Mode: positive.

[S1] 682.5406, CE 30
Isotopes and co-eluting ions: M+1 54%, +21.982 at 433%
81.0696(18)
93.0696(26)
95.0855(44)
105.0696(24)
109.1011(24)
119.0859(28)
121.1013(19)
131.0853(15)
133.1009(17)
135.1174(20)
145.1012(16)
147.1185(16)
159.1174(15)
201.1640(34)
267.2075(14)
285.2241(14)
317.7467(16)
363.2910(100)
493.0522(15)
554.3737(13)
The ion is C43H72NO5+. Likely class: Glycerolipids. Retention 789 s.
Annotated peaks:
  363.2910 C26H37N+•
  201.1640 C15H21+
  159.1174 C12H15+
  145.1012 C11H13+
  135.1174 C10H15+
  133.1009 C10H13+
  131.0853 C10H11+
  121.1013 C9H13+
  119.0859 C9H11+
  109.1011 C8H13+
  105.0696 C8H9+
  95.0855 C7H11+
  93.0696 C7H9+
  81.0696 C6H9+

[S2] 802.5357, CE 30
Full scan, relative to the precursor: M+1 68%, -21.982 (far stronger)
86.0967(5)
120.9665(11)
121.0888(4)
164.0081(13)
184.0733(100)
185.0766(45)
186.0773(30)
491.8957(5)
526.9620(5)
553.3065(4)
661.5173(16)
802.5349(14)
The ion is C44H78NNaO8P+. Likely class: Glycerophospholipids. This ion alone may not settle the call. Retention 771 s.
Annotated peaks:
  802.5349 C44H78NNaO8P+ (precursor)
  164.0081 C2H8NNaO4P+
  86.0967 C5H12N+

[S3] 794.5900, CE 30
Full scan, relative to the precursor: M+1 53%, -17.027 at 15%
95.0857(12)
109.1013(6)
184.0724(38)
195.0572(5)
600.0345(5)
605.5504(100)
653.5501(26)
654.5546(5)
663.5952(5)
The ion is C42H85NO10P+. Likely class: Glycerophospholipids. Retention 796 s.
Annotated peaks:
  605.5504 C39H73O4+
  184.0724 C5H15NO4P+
  109.1013 C8H13+
  95.0857 C7H11+

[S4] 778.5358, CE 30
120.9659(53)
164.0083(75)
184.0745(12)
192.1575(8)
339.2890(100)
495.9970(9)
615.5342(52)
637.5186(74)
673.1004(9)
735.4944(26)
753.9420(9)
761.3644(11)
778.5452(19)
The ion is C42H78NNaO8P+. Likely class: Glycerophospholipids. Retention 817 s.
Annotated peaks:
  735.4944 C40H73NaO8P+ loss of C2H5N
  637.5186 C38H72NO4P+•
  615.5342 C40H71O4+
  339.2890 C21H39O3+
  184.0745 C12H10NO+
  164.0083 C2H8NNaO4P+

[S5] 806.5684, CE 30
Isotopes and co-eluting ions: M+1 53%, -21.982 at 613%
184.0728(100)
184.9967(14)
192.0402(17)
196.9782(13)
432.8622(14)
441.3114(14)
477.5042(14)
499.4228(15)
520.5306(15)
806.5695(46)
The ion is C44H82NNaO8P+. Likely class: Glycerophospholipids. This ion alone may not settle the call. Retention 812 s.
Annotated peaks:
  806.5695 C44H82NNaO8P+ (precursor)
  192.0402 C4H12NNaO4P+
  184.9967 C5H7NaO4P+

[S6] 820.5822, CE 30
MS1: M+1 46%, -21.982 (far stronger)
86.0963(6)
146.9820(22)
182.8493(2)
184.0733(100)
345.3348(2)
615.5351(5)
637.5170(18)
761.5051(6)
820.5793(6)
The ion is C45H84NNaO8P+. Likely class: Glycerophospholipids. This ion alone may not settle the call. Retention 804 s.
Annotated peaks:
  820.5793 C45H84NNaO8P+ (precursor)
  615.5351 C40H71O4+
  146.9820 C2H5NaO4P+
  86.0963 C5H12N+

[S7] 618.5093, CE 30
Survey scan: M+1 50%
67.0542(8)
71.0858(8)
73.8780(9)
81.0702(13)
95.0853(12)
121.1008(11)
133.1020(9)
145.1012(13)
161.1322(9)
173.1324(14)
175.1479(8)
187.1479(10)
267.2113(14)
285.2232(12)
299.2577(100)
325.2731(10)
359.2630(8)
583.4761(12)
Tentative composition C38H68NO5+. Retention 761 s.
Annotated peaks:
  325.2731 C20H37O3+
  299.2577 C18H35O3+
  187.1479 C14H19+
  175.1479 C13H19+
  173.1324 C13H17+
  161.1322 C12H17+
  145.1012 C11H13+
  121.1008 C9H13+
  95.0853 C7H11+
  81.0702 C6H9+
  71.0858 C5H11+
  67.0542 C5H7+

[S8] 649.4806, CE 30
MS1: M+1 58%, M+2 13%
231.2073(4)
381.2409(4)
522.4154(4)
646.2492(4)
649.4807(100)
Tentative composition C40H66NaO5+. Retention 821 s.
Annotated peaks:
  649.4807 C40H66NaO5+ (precursor)
  381.2409 C25H33O3+

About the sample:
Mass spectrometer: Thermo Orbitrap ID-X Tribrid
Study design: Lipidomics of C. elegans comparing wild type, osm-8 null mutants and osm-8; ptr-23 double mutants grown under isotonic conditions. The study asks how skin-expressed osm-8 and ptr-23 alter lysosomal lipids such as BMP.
Run type: pooled QC
Method: positive mode lipidomics, C18
Sample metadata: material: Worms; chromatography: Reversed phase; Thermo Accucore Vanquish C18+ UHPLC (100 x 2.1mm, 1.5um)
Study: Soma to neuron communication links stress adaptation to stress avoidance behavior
